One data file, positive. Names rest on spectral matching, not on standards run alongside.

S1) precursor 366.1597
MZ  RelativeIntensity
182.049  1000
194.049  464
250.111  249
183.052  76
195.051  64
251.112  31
C16H24N5O3S+; most likely C16H23N5O3S as [M+H]+. No structure assigned. Class: Purine nucleosides. Retention 4.6 min.
Ranked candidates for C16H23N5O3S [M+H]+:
  CSc1nc(NCC=C(C)C)c2ncn(C3CC(O)C(CO)O3)c2n1 (in silico), p=0.19
  something else, p=0.81
Peak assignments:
  m/z 182.049 C6H8N5S+
  m/z 194.049 C7H8N5S+
  m/z 250.111 C11H16N5S+

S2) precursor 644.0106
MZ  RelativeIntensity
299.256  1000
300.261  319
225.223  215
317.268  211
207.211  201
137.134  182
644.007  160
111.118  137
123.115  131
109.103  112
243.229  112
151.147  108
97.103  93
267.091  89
No annotation. Retention 5.6 min.

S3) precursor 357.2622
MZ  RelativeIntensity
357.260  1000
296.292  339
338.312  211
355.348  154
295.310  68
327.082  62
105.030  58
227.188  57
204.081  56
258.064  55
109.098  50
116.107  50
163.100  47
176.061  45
Unassigned. Retention 5.9 min.

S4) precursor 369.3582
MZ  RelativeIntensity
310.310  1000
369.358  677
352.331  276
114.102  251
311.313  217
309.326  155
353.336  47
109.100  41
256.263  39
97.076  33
Level 2: C21H44N4O | [M+H]+ | CCCCCCCCCCCCCCCC(=O)NCCCCN=C(N)N The spectrum does not place double bonds or branches. Retention 6.1 min.
Peak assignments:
  m/z 97.076 C5H9N2+
  m/z 114.102 C5H12N3+
  m/z 256.263 C16H34NO+
  m/z 309.326 C20H41N2+ loss of CH4N2O
  m/z 310.310 C20H40NO+ loss of CH5N3
  m/z 352.331 C21H42N3O+ loss of NH3
  m/z 369.358 precursor

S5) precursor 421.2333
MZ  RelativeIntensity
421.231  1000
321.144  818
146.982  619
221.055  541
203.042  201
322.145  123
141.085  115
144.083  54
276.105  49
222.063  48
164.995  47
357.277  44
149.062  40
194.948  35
C18H39NaO7P+; most likely C18H39O7P as [M+Na]+. No structure assigned. Class: Organic phosphoric acids and derivatives. Retention 6.3 min.
Ranked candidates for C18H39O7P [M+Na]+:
  Tri(butoxyethyl)phosphate, CCCCOCCOP(=O)(OCCOCCCC)OCCOCCCC, p=0.16
  something else, p=0.84
Peak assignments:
  m/z 146.982 C2H5NaO4P+
  m/z 203.042 C6H13NaO4P+
  m/z 321.144 C12H27NaO6P+
  m/z 421.231 precursor

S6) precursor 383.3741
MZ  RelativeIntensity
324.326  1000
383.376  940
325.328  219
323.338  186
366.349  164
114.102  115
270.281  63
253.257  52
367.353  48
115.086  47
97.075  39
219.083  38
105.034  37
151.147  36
C22H47N4O+; most likely C22H46N4O as [M+H]+. No structure assigned. Retention 6.4 min.
Ranked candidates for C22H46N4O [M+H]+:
  CCCCCCCCCCCCCCCCC(=O)NCCCCNC(=N)N (in silico), p=0.19
  something else, p=0.81
Peak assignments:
  m/z 114.102 C5H12N3+
  m/z 115.086 C5H11N2O+
  m/z 323.338 C21H43N2+ loss of CH4N2O
  m/z 324.326 C21H42NO+ loss of CH5N3
  m/z 366.349 C22H44N3O+ loss of NH3

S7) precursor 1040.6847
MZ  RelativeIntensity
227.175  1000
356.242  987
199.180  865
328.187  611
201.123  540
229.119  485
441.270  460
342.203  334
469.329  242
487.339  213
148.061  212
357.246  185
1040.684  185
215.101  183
The ion is C52H94N7O14+. Class: Carboxylic acids and derivatives. Retention 6.9 min.
Peak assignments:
  m/z 199.180 C11H23N2O+
  m/z 201.123 C9H17N2O3+
  m/z 227.175 C12H23N2O2+
  m/z 1040.684 precursor

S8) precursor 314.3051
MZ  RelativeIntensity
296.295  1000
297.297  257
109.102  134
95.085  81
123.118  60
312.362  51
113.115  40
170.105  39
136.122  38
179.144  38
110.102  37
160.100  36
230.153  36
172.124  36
C19H40NO2+; most likely C19H39NO2 as [M+H]+. No structure assigned. Retention 7.0 min.
Peak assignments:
  m/z 95.085 C7H11+
  m/z 109.102 C8H13+
  m/z 296.295 C19H38NO+ loss of H2O

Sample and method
Sample origin: Actinomycetes
Preparation in this study: Actinomycete culture extracts (ethyl acetate, DCM/MeOH and other fractions); UltiMate 3000 UPLC with Bruker Maxis Q-TOF, ESI.
Title: T ISH SEVEN STRAIN MODELLING
